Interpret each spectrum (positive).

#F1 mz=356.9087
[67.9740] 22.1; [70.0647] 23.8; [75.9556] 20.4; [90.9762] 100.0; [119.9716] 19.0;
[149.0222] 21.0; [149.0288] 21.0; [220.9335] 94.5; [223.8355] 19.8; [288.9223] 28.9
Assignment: No annotation. RT = 574 s Energy setting: 35.

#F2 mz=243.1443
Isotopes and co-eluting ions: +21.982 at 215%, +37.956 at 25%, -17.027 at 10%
[70.0647] 100.0 C4H8N+; [84.9969] 9.2; [89.9974] 9.8; [115.0860] 59.8 C5H11N2O+; [127.0863] 21.9 C6H11N2O+;
[228.7953] 9.2
Assignment: Ion C10H19N4O3+, likely [M+H]+ of C10H18N4O3; structure open. Confidence 0.98. RT = 578 s Energy setting: 35.
Possible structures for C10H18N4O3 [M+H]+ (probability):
  CC(N)C(=O)NCC(=O)N1CCCC1C(N)=O (in silico) 0.21
  not listed 0.79

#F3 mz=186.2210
[55.0535] 30.6 C4H7+; [57.0696] 90.1 C4H9+; [74.8882] 31.8; [116.8362] 29.4; [186.2209] 100.0 precursor
Assignment: Composition C12H28N+; not identified further. Confidence 1.00. RT = 585 s Energy setting: 35.

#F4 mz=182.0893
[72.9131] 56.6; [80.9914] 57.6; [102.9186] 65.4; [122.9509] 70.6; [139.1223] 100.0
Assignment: Unassigned. RT = 585 s Energy setting: 35.

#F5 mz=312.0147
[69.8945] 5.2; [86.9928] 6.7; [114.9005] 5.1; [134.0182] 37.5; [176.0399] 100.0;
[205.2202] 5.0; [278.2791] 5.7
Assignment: No annotation. RT = 588 s Energy setting: 35.

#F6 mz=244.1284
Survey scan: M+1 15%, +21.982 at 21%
[70.0648] 100.0 C4H8N+; [127.0860] 15.1 C6H11N2O+; [134.0184] 6.0; [139.8420] 3.3; [141.1015] 7.2 C7H13N2O+;
[155.0806] 3.2; [170.0237] 3.1; [176.0400] 16.0; [187.1065] 4.8 C8H15N2O3+ loss of C2H3NO; [244.1272] 4.2 precursor
Assignment: Ion C10H18N3O4+, likely [M+H]+ of C10H17N3O4; structure open. Confidence 0.97. RT = 590 s Energy setting: 35.
Possible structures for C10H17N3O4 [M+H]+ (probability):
  Gly-Pro-Ala, CC(NC(=O)C1CCCN1C(=O)CN)C(=O)O 0.21
  Pro-Ala-Gly, CC(NC(=O)C1CCCN1)C(=O)NCC(=O)O 0.05
  not listed 0.74

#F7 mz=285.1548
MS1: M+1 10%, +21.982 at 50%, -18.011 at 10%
[70.0647] 100.0 C4H8N+; [80.9474] 19.8; [86.0596] 58.0 C4H8NO+; [115.0859] 77.4 C5H11N2O+; [127.0859] 27.2 C6H11N2O+;
[143.0806] 30.7 C6H11N2O2+; [144.9281] 18.1; [171.0758] 30.4 C7H11N2O3+; [172.1072] 21.7 C7H14N3O2+; [217.2312] 17.0
Assignment: Ion C12H21N4O4+, likely [M+H]+ of C12H20N4O4; structure open. Confidence 0.97. RT = 591 s Energy setting: 35.
Possible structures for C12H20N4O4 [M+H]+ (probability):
  NC(=O)C1CCCN1C(=O)CNC(=O)C1CC(O)CN1 (in silico) 0.21
  not listed 0.79

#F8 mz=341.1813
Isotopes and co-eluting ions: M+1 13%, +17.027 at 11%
[70.0647] 100.0 C4H8N+; [85.0419] 8.3; [116.0699] 53.9 C5H10NO2+; [141.1017] 29.0 C7H13N2O+; [169.0966] 29.1 C8H13N2O2+;
[173.0913] 59.7 C7H13N2O3+; [205.0551] 26.3 C5H9N4O5+; [226.1178] 20.3 C10H16N3O3+; [244.1289] 10.5; [341.1805] 13.0 precursor
Assignment: Ion C15H25N4O5+, likely [M+H]+ of C15H24N4O5; structure open. Confidence 0.99. RT = 592 s Energy setting: 35.
Possible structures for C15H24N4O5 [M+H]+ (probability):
  CC(NC(=O)C1CCCN1)C(=O)NCC(=O)N1CCCC1C(=O)O (in silico) 0.23
  not listed 0.77

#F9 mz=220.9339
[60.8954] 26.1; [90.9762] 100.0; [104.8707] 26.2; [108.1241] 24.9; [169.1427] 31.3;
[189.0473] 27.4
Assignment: No confident match or formula. RT = 593 s Energy setting: 35.

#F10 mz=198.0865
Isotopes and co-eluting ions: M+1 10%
[58.0649] 5.6 C3H8N+; [64.0128] 4.5; [83.0601] 6.6 C4H7N2+; [91.0538] 14.6 C7H7+; [93.0442] 7.3 C5H5N2+;
[95.0602] 5.4 C5H7N2+; [110.0708] 100.0 C5H8N3+ loss of C3H4O3; [152.0812] 14.3 C7H10N3O+ loss of CH2O2; [156.0760] 19.0 C6H10N3O2+ loss of C2H2O; [198.0863] 4.8 precursor
Assignment: Ion C8H12N3O3+, likely [M+H]+ of C8H11N3O3; structure open. Confidence 0.96. RT = 596 s Energy setting: 35.
Possible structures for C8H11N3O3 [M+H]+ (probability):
  N-Acetylhistidine, CC(=O)NC(Cc1cnc[nH]1)C(=O)O 0.33
  not listed 0.67

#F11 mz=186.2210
[52.9876] 33.9; [57.0695] 100.0 C4H9+; [58.0647] 53.1 C3H8N+; [58.9612] 38.4; [70.0647] 47.3;
[72.0803] 36.0 C4H10N+; [177.1135] 36.1; [186.2208] 81.2 precursor
Assignment: Composition C12H28N+; not identified further. Likely class: Organonitrogen compounds. Confidence 1.00. RT = 598 s Energy setting: 35.

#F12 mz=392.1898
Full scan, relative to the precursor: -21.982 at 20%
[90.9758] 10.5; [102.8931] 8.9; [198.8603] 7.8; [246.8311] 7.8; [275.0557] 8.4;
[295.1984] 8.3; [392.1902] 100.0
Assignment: No confident match or formula. RT = 599 s Energy setting: 35.

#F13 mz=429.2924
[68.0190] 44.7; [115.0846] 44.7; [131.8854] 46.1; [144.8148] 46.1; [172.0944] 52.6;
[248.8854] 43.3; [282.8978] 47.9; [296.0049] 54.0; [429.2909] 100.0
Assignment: Unassigned. RT = 601 s Energy setting: 35.

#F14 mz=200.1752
[57.0696] 100.0 C4H9+; [71.0852] 31.2 C5H11+; [72.0805] 30.8 C4H10N+; [74.0961] 25.5 C4H12N+; [99.9816] 15.3;
[129.1017] 52.1 C6H13N2O+ loss of C4H9N; [152.1330] 16.3; [158.8483] 18.1
Assignment: Composition C10H22N3O+; not identified further. Confidence 0.97. RT = 607 s Energy setting: 35.

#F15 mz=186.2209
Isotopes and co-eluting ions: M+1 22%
[57.0696] 100.0 C4H9+; [58.0648] 62.9 C3H8N+; [132.9698] 41.1; [186.2208] 86.1 precursor
Assignment: Composition C12H28N+; not identified further. Likely class: Organonitrogen compounds. Confidence 1.00. RT = 609 s Energy setting: 35.

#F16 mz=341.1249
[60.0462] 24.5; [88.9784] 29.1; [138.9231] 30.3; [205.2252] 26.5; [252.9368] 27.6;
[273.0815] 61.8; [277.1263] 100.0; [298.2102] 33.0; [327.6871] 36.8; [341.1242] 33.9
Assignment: Unknown. RT = 616 s Energy setting: 35.

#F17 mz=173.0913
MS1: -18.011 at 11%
[70.0647] 87.5 C4H8N+; [92.0087] 5.6; [116.0700] 100.0 C5H10NO2+ loss of C2H3NO; [173.0914] 10.7 precursor
Assignment: Composition C7H13N2O3+; not identified further. May be an in-source fragment. Confidence 1.00. RT = 616 s Energy setting: 35.

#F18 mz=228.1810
[70.0647] 100.0 C4H8N+; [70.0669] 13.9; [72.0804] 9.3 C4H10N+; [102.9865] 5.8; [114.1022] 11.9 C5H12N3+;
[140.0813] 7.3 C6H10N3O+ loss of C4H12N2; [211.1544] 15.0 C10H19N4O+ loss of NH3; [228.1810] 59.0 precursor
Assignment: Ion C10H22N5O+, likely [M+H]+ of C10H21N5O; structure open. Confidence 0.98. RT = 616 s Energy setting: 35.
Possible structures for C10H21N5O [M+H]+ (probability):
  N=C(N)NCCCCNC(=O)C1CCCN1 (in silico) 0.16
  not listed 0.84

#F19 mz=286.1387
[70.0649] 46.9 C4H8N+; [86.0596] 87.0 C4H8NO+; [116.0336] 29.8 C4H6NO3+; [116.0700] 89.5 C5H10NO2+; [143.0806] 37.3 C6H11N2O2+;
[171.0757] 49.1 C7H11N2O3+; [173.0912] 100.0 C7H13N2O3+; [195.0160] 31.9; [234.9880] 23.9; [286.1382] 41.7 precursor
Assignment: Ion C12H20N3O5+, likely [M+H]+ of C12H19N3O5; structure open. Confidence 0.98. RT = 618 s Energy setting: 35.
Possible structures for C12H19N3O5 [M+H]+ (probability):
  O=C(NCC(=O)N1CCCC1C(=O)O)C1CC(O)CN1 (in silico) 0.22
  not listed 0.78

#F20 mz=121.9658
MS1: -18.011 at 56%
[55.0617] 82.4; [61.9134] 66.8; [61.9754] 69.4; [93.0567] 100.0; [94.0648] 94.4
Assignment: Not annotated. RT = 619 s Energy setting: 35.

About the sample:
Species: Homo sapiens
Acquired on: Obitrap ID-X Tribrid
Decomposition stage: Fresh
Clinical group: deceased body donor
Time: 2-10 days (fresh, pre-placement)
Method: HILIC, positive ESI, metabolomics
Material: tibial bone
Data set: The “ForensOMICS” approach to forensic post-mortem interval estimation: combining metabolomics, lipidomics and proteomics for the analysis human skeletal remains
